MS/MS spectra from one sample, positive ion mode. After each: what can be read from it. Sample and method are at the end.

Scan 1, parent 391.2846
Dominant:
355.2622 [C24H35O2+ loss of 2 H2O]; 373.2740 [C24H37O3+ loss of H2O]
Major:
389.2668; 391.2833 [C24H39O4+ (precursor)]; 371.2569
Minor:
374.2771; 147.1163 [C11H15+]; 327.2666 [C23H35O+ loss of CH2O2 + H2O]; 309.2584; 337.2523 [C24H33O+ loss of 3 H2O]; 353.2512; 161.1357; 195.1396; 215.1809; 121.0991; 201.1627 [C15H21+ loss of C9H18O4]; 119.0845 [C9H11+]; 356.2625
ID: Composition C24H39O4+; not identified further. Retention time: 359 s.

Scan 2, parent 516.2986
Dominant:
480.2778 [C26H42NO5S+ loss of 2 H2O]
Major:
462.2664 [C26H40NO4S+ loss of 3 H2O]
Minor:
481.2811; 126.0207 [C2H8NO3S+]; 337.2513 [C24H33O+ loss of C2H13NO6S]; 498.2861 [C26H44NO6S+ loss of H2O]; 463.2728
Trace:
355.2595; 482.2815; 516.3022 [C26H46NO7S+ (precursor)]; 208.0644; 159.1168; 161.1314; 499.3044; 338.2599; 199.1483; 319.2396 [C24H31+ loss of C2H15NO7S]; 450.2681 [C25H40NO4S+ loss of CH6O3]
ID: Level 3: C26H45NO7S | [M+H]+ | taurohyocholic acid or isomer | CC(CCC(=O)NCCS(=O)(=O)O)C1CCC2C3C(O)C(O)C4CC(O)CCC4(C)C3CCC12C. Retention time: 239 s.

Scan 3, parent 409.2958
Dominant:
355.2612 [C24H35O2+ loss of 3 H2O]
Major:
373.2720 [C24H37O3+ loss of 2 H2O]; 356.2695 [C24H36O2+•]
Minor:
357.2757; 391.2859; 337.2525 [C24H33O+ loss of H8O4]; 407.2509; 135.1166 [C10H15+]; 389.2751; 215.1800; 257.2243 [C19H29+ loss of C5H12O5]; 133.1021; 366.2072; 147.1148; 327.2688 [C23H35O+ loss of CH6O4]; 374.2783; 177.1322; 371.2696
ID: Composition C24H41O5+; not identified further. Retention time: 352 s.
Chance of each structure for C24H40O5 [M+H]+: 0.10 Muricholic acid, CC(CCC(=O)O)C1CCC2C3C(O)C(O)C4CC(O)CCC4(C)C3CCC12C; 0.04 1,3,12-Trihydroxycholan-24-oic acid, CC(CCC(=O)O)C1CCC2C3CCC4CC(O)CC(O)C4(C)C3CC(O)C12C; 0.04 cholic acid, CC(CCC(=O)O)C1CCC2C3C(O)CC4CC(O)CCC4(C)C3CC(O)C12C; 0.82 other

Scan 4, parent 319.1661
Dominant:
166.0860 [C9H12NO2+ loss of C8H11NO2]; 301.1532 [C17H21N2O3+ loss of H2O]; 194.0815 [C10H12NO3+ loss of C7H11NO]; 319.1651 [C17H23N2O4+ (precursor)]
Major:
148.0756 [C9H10NO+ loss of C8H13NO3]; 273.1609
Minor:
291.1691 [C16H23N2O3+ loss of CO]; 302.1613 [C17H22N2O3+•]; 304.1184; 195.0867; 149.0787; 274.1625; 134.0599 [C8H8NO+ loss of C9H15NO3]
Trace:
292.1763; 166.0587; 176.0745; 167.0865; 303.1646
ID: C17H23N2O4+; most likely C17H22N2O4 as [M+H]+. No structure assigned. Retention time: 220 s.

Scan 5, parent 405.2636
Dominant:
387.2538 [C24H35O4+ loss of H2O]
Major:
369.2425 [C24H33O3+ loss of 2 H2O]; 351.2313 [C24H31O2+ loss of 3 H2O]
Minor:
405.2654 [C24H37O5+ (precursor)]; 353.2484; 371.2581; 389.2680; 388.2552; 333.2200 [C24H29O+ loss of H8O4]; 352.2356; 209.1334
Trace:
241.1578 [C17H21O+ loss of C7H16O4]; 159.1188; 223.1485; 335.2363; 199.1487; 403.2448; 143.0843 [C11H11+]
ID: Composition C24H37O5+; not identified further. Likely class: Steroids and steroid derivatives. Retention time: 292 s.

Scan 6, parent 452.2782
Dominant:
311.2548; 452.2771 [C21H43NO7P+ (precursor)]
Major:
434.2683; 415.3159; 450.2871
Minor:
450.4019; 449.2541; 195.1181; 355.2612 [C17H40O5P+ loss of C4H3NO2]; 357.2811; 159.1198; 312.2673; 147.1169 [C11H15+]; 435.3079; 436.2778; 129.1011; 105.0663; 107.0845 [C8H11+]
ID: Lipid: LPE 16:1 (C21H42NO7P, [M+H]+). Retention time: 424 s.

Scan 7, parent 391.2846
Dominant:
355.2635 [C24H35O2+ loss of 2 H2O]
Major:
389.2678; 373.2741 [C24H37O3+ loss of H2O]; 371.2542
Minor:
353.2490; 356.2681
Trace:
391.2824 [C24H39O4+ (precursor)]; 337.2505 [C24H33O+ loss of 3 H2O]; 159.1169 [C12H15+]; 213.1638 [C16H21+ loss of C8H18O4]; 374.2760; 372.2610; 133.1009 [C10H13+]; 335.2368; 167.1057 [C10H15O2+]; 161.1344; 354.2509; 261.1838 [C17H25O2+ loss of C7H14O2]
ID: Composition C24H39O4+; not identified further. Retention time: 287 s.

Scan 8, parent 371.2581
Dominant:
371.2578 [C24H35O3+ (precursor)]; 353.2458 [C24H33O2+ loss of H2O]; 355.2608
Minor:
95.0837; 335.2342 [C24H31O+ loss of 2 H2O]; 356.2666; 354.2550 [C24H34O2+•]; 211.1487; 147.1169 [C11H15+]; 161.1321 [C12H17+]; 369.2280; 337.2518; 343.2546; 213.1622 [C16H21+ loss of C8H14O3]
Trace:
157.1014 [C12H13+]; 241.1567 [C17H21O+ loss of C7H14O2]; 159.1152; 119.0834
ID: Composition C24H35O3+; not identified further. Retention time: 273 s.

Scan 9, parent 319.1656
Dominant:
166.0854 [C9H12NO2+ loss of C8H11NO2]; 194.0816; 319.1658 [C17H23N2O4+ (precursor)]; 148.0750 [C9H10NO+ loss of C8H13NO3]; 301.1546 [C17H21N2O3+ loss of H2O]
Major:
273.1587 [C16H21N2O2+ loss of CH2O2]
Minor:
176.0705 [C10H10NO2+ loss of C7H13NO2]; 302.1577; 291.1714; 149.0798; 134.0584
Trace:
167.0895; 195.0844; 292.1736; 120.0794; 135.0670; 124.0746 [C7H10NO+ loss of C10H13NO3]; 274.1638
ID: C17H23N2O4+; most likely C17H22N2O4 as [M+H]+. No structure assigned. Retention time: 228 s.

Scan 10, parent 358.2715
Dominant:
199.1799 [C11H23N2O+ loss of C7H13NO3]; 227.1752 [C12H23N2O2+ loss of C6H13NO2]
Major:
86.0953 [C5H12N+]
Minor:
358.2691 [C18H36N3O4+ (precursor)]; 245.1885 [C17H25O+ loss of CH11N3O3]; 228.1783; 120.0798 [C8H10N+]; 132.1033; 356.7241; 200.1819; 116.0670; 133.0809; 168.1124 [C8H14N3O+ loss of C10H22O3]; 351.1973; 227.1017; 356.2075
Trace:
228.1259; 212.1142
ID: C18H36N3O4+; most likely C18H35N3O4 as [M+H]+. No structure assigned. Retention time: 200 s.
Chance of each structure for C18H35N3O4 [M+H]+: 0.14 Leu-leu-leu, CC(C)CC(N)C(=O)NC(CC(C)C)C(=O)NC(CC(C)C)C(=O)O; 0.04 Ile-Ile-Ile, CCC(C)C(N)C(=O)NC(C(=O)NC(C(=O)O)C(C)CC)C(C)CC; 0.03 Ile-Leu-Leu, CCC(C)C(N)C(=O)NC(CC(C)C)C(=O)NC(CC(C)C)C(=O)O; 0.03 Leu-Ile-Leu, CCC(C)C(NC(=O)C(N)CC(C)C)C(=O)NC(CC(C)C)C(=O)O; 0.76 other

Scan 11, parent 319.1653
Dominant:
319.1655 [C17H23N2O4+ (precursor)]; 166.0864 [C9H12NO2+ loss of C8H11NO2]; 194.0822
Major:
148.0755 [C9H10NO+ loss of C8H13NO3]; 301.1551 [C17H21N2O3+ loss of H2O]
Minor:
273.1596 [C16H21N2O2+ loss of CH2O2]; 291.1709 [C16H23N2O3+ loss of CO]; 302.1588; 176.0695 [C10H10NO2+ loss of C7H13NO2]
Trace:
304.1196; 167.0899; 259.1440 [C15H19N2O2+ loss of C2H4O2]; 134.0583; 195.0852; 292.1719; 149.0766; 303.1620; 177.0736
ID: C17H23N2O4+; most likely C17H22N2O4 as [M+H]+. No structure assigned. Retention time: 219 s.

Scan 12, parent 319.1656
Dominant:
166.0850 [C9H12NO2+ loss of C8H11NO2]; 148.0753 [C9H10NO+ loss of C8H13NO3]; 319.1662 [C17H23N2O4+ (precursor)]; 194.0807 [C10H12NO3+ loss of C7H11NO]; 301.1559
Minor:
273.1594 [C16H21N2O2+ loss of CH2O2]; 291.1675; 176.0702 [C10H10NO2+ loss of C7H13NO2]; 134.0583; 195.0845
Trace:
274.1639; 167.0889; 302.1616; 149.0790; 135.0648 [C5H11O4+ loss of C12H12N2]; 299.1366; 231.1508; 136.0737
ID: C17H23N2O4+; most likely C17H22N2O4 as [M+H]+. No structure assigned. Retention time: 227 s.

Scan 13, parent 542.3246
Dominant:
542.3217 [C28H49NO7P+ (precursor)]; 184.0728 [C5H15NO4P+]
Minor:
104.1057 [C5H14NO+]
Trace:
86.0934; 524.3124 [C28H47NO6P+ loss of H2O]; 540.3081; 536.3107; 482.2293; 124.9979; 148.0549; 147.1133; 99.0764; 507.9964; 487.3347; 527.3151; 189.1209; 299.2634; 507.3381
ID: LPC 20:5, C28H48NO7P, [M+H]+; lysophosphatidylcholine by its class-specific fragments. Double-bond position and branching are not determined. Retention time: 416 s.

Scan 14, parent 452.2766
Dominant:
311.2581 [C19H35O3+ loss of C2H8NO4P]
Major:
452.2775 [C21H43NO7P+ (precursor)]
Minor:
357.2789; 312.2626; 434.2631 [C21H41NO6P+ loss of H2O]; 280.2589
Trace:
415.2807; 121.1035; 184.0702; 104.1047; 450.2578; 449.2570; 221.1521 [C14H21O2+]; 84.0778; 406.2245; 202.1761; 313.2645; 338.2542
ID: Composition C21H43NO7P+; not identified further. Retention time: 416 s.

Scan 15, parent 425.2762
Dominant:
425.2740 [C21H37N4O5+ (precursor)]; 211.1442 [C11H19N2O2+]; 310.2139
Major:
183.1489 [C10H19N2O+]
Minor:
169.1322 [C9H17N2O+]; 86.0937; 120.0784; 116.0699 [C5H10NO2+]; 229.1532 [C11H21N2O3+ loss of C10H16N2O2]; 129.1014 [C6H13N2O+]; 197.1272 [C10H17N2O2+]; 311.2152; 187.1047
Trace:
126.0539 [C6H8NO2+]; 423.2292; 409.1827; 212.1536; 185.0915 [C8H13N2O3+]
ID: C21H37N4O5+; most likely C21H36N4O5 as [M+H]+. No structure assigned. Retention time: 179 s.
Chance of each structure for C21H36N4O5 [M+H]+: 0.09 CC(C)CC(N)C(=O)N1CCCC1C(=O)NC(C(=O)N1CCCC1C(=O)O)C(C)C (in silico); 0.03 CCC(C)C(N)C(=O)N1CCCC1C(=O)NC(C(=O)N1CCCC1C(=O)O)C(C)C (in silico); 0.88 other

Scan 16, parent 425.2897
Dominant:
371.2576 [C24H35O3+ loss of 3 H2O]
Major:
353.2475 [C24H33O2+ loss of H8O4]; 389.2693 [C24H37O4+ loss of 2 H2O]
Minor:
355.2630; 351.2299; 423.2676; 370.2486 [C24H34O3+•]; 373.2798; 199.1486; 145.1006 [C11H13+]; 335.2338; 245.1547; 317.2298 [C17H33O5+ loss of C7H8O]; 211.1452; 241.1591; 369.2427; 253.1958; 372.2683
ID: Composition C24H41O6+; not identified further. Retention time: 284 s.

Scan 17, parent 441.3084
Dominant:
229.1549 [C11H21N2O3+]
Major:
439.2914; 215.1399 [C13H17N3+•]
Minor:
129.1012 [C6H13N2O+]; 86.0932; 116.0683; 326.2432 [C17H32N3O3+ loss of C5H9NO2]; 183.1500; 441.3039 [C22H41N4O5+ (precursor)]; 136.0769; 213.1592 [C11H21N2O2+]; 326.2094 [C21H28NO2+ loss of CH13N3O3]
Trace:
166.0871; 211.1459; 175.1251; 176.9095; 185.1664; 255.1532
ID: C22H41N4O5+; most likely C22H40N4O5 as [M+H]+. No structure assigned. Retention time: 186 s.

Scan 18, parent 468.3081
Dominant:
468.3078 [C22H47NO7P+ (precursor)]
Major:
184.0724 [C5H15NO4P+]
Minor:
104.1055; 450.2969 [C22H45NO6P+ loss of H2O]
Trace:
124.9968; 185.0723; 285.2434; 105.1077; 357.2752; 258.1117; 451.2964; 466.3202; 86.0933; 465.3157; 199.1537; 166.0624; 466.3605; 421.2873
ID: [M+H]+ of LPC 14:0, C22H46NO7P (rule-based lipid annotation). Retention time: 406 s.

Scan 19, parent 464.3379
Dominant:
428.3161 [C27H42NO3+ loss of 2 H2O]
Minor:
429.3225 [C27H43NO3+•]; 135.1158 [C10H15+]; 321.2580 [C24H33+ loss of C3H13NO5]; 430.3145; 199.1507; 227.1783 [C17H23+]; 446.3297
Trace:
339.2692; 431.3108; 357.2769 [C24H37O2+ loss of C3H9NO3]; 447.3180; 445.2500; 402.1658; 121.1010 [C9H13+]; 427.2871; 167.1082; 281.2277
ID: Composition C27H46NO5+; not identified further. Likely class: Steroids and steroid derivatives. Retention time: 374 s.

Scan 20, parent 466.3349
Dominant:
430.3145 [C27H44NOS+ loss of 2 H2O]
Major:
448.3248 [C27H46NO2S+ loss of H2O]; 466.3371
Minor:
431.3181; 449.3265; 339.2671 [C24H35O+ loss of C3H13NO2S]; 325.2758
Trace:
75.0236; 92.0511; 321.2568 [C24H33+ loss of C3H15NO3S]; 432.3149; 215.1782 [C16H23+]; 174.0966; 450.3265; 147.1160 [C11H15+]; 227.1783; 185.1314; 241.1936
ID: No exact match. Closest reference: Deoxycholyl 3-(Methylthio)propylamine, CSCCCNC(=O)CCC(C)C1CCC2C3CCC4CC(O)CCC4(C)C3CC(O)C12C ([M+H]+ 480.3506), shifted by -14.0157 (-CH2). So [M+H]+ of C27H47NO3S. The formula is firmer than the structure. Retention time: 426 s.

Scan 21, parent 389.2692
Dominant:
389.2691 [C24H37O4+ (precursor)]
Major:
371.2578 [C24H35O3+ loss of H2O]; 353.2482 [C24H33O2+ loss of 2 H2O]
Minor:
355.2648; 372.2643 [C24H36O3+•]; 354.2516; 373.2727
Trace:
159.1167 [C12H15+]; 335.2370 [C24H31O+ loss of 3 H2O]; 343.2643; 161.1335; 157.1014 [C12H13+]; 133.1001 [C10H13+]; 145.1008 [C11H13+]; 147.1172 [C11H15+]; 213.1641 [C16H21+ loss of C8H16O4]; 173.1337; 181.1220 [C11H17O2+]
ID: Composition C24H37O4+; not identified further. Retention time: 335 s.

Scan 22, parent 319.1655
Dominant:
166.0852 [C9H12NO2+ loss of C8H11NO2]; 194.0808 [C10H12NO3+ loss of C7H11NO]; 319.1638 [C17H23N2O4+ (precursor)]
Major:
301.1552 [C17H21N2O3+ loss of H2O]; 148.0754 [C9H10NO+ loss of C8H13NO3]; 273.1620
Minor:
303.1745; 176.0707 [C10H10NO2+ loss of C7H13NO2]; 134.0609; 291.1691 [C16H23N2O3+ loss of CO]; 168.1013 [C9H14NO2+ loss of C8H9NO2]; 167.0886; 292.1766
Trace:
136.0731; 150.0916 [C9H12NO+ loss of C8H11NO3]; 196.0962 [C10H14NO3+ loss of C7H9NO]; 293.1875; 124.0766
ID: C17H23N2O4+; most likely C17H22N2O4 as [M+H]+. No structure assigned. Retention time: 229 s.

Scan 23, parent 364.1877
Dominant:
364.1862 [C18H26N3O5+ (precursor)]; 336.1923 [C17H26N3O4+ loss of CO]
Minor:
207.1139; 292.2020 [C16H26N3O2+ loss of C2O3]; 221.1277 [C12H17N2O2+ loss of C6H9NO3]
Trace:
110.0584; 249.1236 [C13H17N2O3+ loss of C5H9NO2]; 239.1406 [C15H17N3+•]; 223.1404; 116.0688; 212.1273 [C11H18NO3+ loss of C7H8N2O2]; 336.1584; 337.2011; 183.0751 [C8H11N2O3+ loss of C10H15NO2]; 193.1325 [C11H17N2O+ loss of C7H9NO4]; 320.1992; 251.1032; 331.1885
ID: Composition C18H26N3O5+; not identified further. Retention time: 216 s.

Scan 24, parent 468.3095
Dominant:
184.0721 [C5H15NO4P+]
Major:
468.3073 [C22H47NO7P+ (precursor)]
Minor:
448.3240; 466.3370; 285.2430 [C20H31N+•]; 430.3122
Trace:
124.9997 [C2H6O4P+]; 431.3179; 133.0979; 131.0853 [C10H11+]; 247.1741; 432.3186; 175.1564; 321.2629; 92.0515; 86.0925; 151.1116; 437.2711
ID: Composition C22H47NO7P+; not identified further. Retention time: 395 s.

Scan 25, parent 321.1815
Dominant:
321.1815 [C17H25N2O4+ (precursor)]
Major:
303.1696 [C17H23N2O3+ loss of H2O]; 168.1007 [C9H14NO2+ loss of C8H11NO2]
Minor:
150.0915 [C9H12NO+ loss of C8H13NO3]; 196.0969 [C10H14NO3+ loss of C7H11NO]; 126.0900 [C7H12NO+ loss of C10H13NO3]; 293.1842 [C16H25N2O3+ loss of CO]; 178.0854 [C10H12NO2+ loss of C7H13NO2]; 275.1744 [C16H23N2O2+ loss of CH2O2]; 304.1766 [C17H24N2O3+•]
Trace:
136.0748 [C8H10NO+ loss of C9H15NO3]; 108.0789; 83.0837; 233.1622; 169.1042; 294.1941; 261.1554; 180.0933
ID: C17H25N2O4+; most likely C17H24N2O4 as [M+H]+. No structure assigned. Retention time: 232 s.

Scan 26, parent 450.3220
Dominant:
414.3009 [C26H40NO3+ loss of 2 H2O]
Minor:
415.3057; 432.3109 [C26H42NO4+ loss of H2O]; 339.2683 [C24H35O+ loss of C2H9NO4]; 450.3242 [C26H44NO5+ (precursor)]
Trace:
433.3135; 321.2594; 416.3091; 158.0788; 340.2732; 147.1173; 215.1776 [C16H23+]; 177.1272 [C12H17O+]; 135.1150; 173.1328 [C13H17+]; 201.1654; 145.0997; 133.1012
ID: [M+H]+ of Glycoursodeoxycholic acid (C26H43NO5); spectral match. C1CC(C(C)CCC(=O)NCC(=O)O)C2(C)CCC3C(C(O)CC4CC(O)CCC43C)C12 Could also be Glycohyodeoxycholic acid (CC(CCC(=O)NCC(=O)O)C1CCC2C3CC(O)C4CC(O)CCC4(C)C3CCC12C). Retention time: 359 s.

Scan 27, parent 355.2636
Dominant:
355.2637 [C24H35O2+ (precursor)]
Minor:
159.1166 [C12H15+ loss of C12H20O2]
Trace:
337.2538; 133.1001 [C10H13+]; 135.1180; 173.1322 [C13H17+ loss of C11H18O2]; 187.1477 [C14H19+ loss of C10H16O2]; 213.1627 [C16H21+ loss of C8H14O2]; 145.0994; 131.0847 [C10H11+]; 353.2497; 199.1471 [C15H19+ loss of C9H16O2]; 161.1318 [C12H17+ loss of C12H18O2]; 107.0832; 149.1300; 273.1852 [C18H25O2+ loss of C6H10]; 171.1158 [C13H15+ loss of C11H20O2]; 193.1210 [C12H17O2+ loss of C12H18]
ID: Composition C24H35O2+; not identified further. Retention time: 303 s.

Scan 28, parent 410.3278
Dominant:
357.2783 [C24H37O2+ loss of 2 H2O + NH3]
Minor:
358.2819; 375.2856
Trace:
410.3259 [C24H44NO4+ (precursor)]; 339.2694; 195.1379 [C12H19O2+]; 247.1676; 221.1517 [C14H21O2+ loss of C10H23NO2]; 149.1319 [C11H17+]; 215.1793 [C16H23+ loss of C8H21NO4]; 161.1310 [C12H17+]; 135.1166 [C10H15+]; 121.1007 [C9H13+]; 321.2557 [C24H33+ loss of H11NO4]; 175.1493; 189.1646; 261.1866; 107.0843 [C8H11+]
ID: Putatively Deoxycholic acid (C24H40O4, [M+NH4]+): C12CC(O)C3(C)C(C(C)CCC(=O)O)CCC3C1CCC1CC(O)CCC12C The spectrum does not separate it from ChenoDeoxyCholic acid (CC(CCC(=O)O)C1CCC2C3C(O)CC4CC(O)CCC4(C)C3CCC12C). Retention time: 407 s.

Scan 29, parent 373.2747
Dominant:
355.2631 [C24H35O2+ loss of H2O]
Major:
373.2736 [C24H37O3+ (precursor)]; 309.2557 [C23H33+ loss of CH2O2 + H2O]
Minor:
356.2688; 357.2791; 145.0999 [C11H13+]; 133.1010 [C10H13+]; 337.2574
Trace:
199.1495; 147.1159 [C11H15+]; 201.1622 [C15H21+ loss of C9H16O3]; 215.1812; 310.2599; 213.1615; 161.1350; 119.0835; 245.1544; 358.2838
ID: Composition C24H37O3+; not identified further. Retention time: 382 s.

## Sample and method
Organism or sample type: Mus musculus
MS platform: maXis
Method: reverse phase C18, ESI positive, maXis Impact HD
Extract: ethanol-water (9:1)
Health: NASH, HCC, no IgA
Material: feces
Antibiotics: none
Time: 11 months
Treatment: high-fat diet
Genotype: Iga knockout
Strain: C57Bl/6
Title: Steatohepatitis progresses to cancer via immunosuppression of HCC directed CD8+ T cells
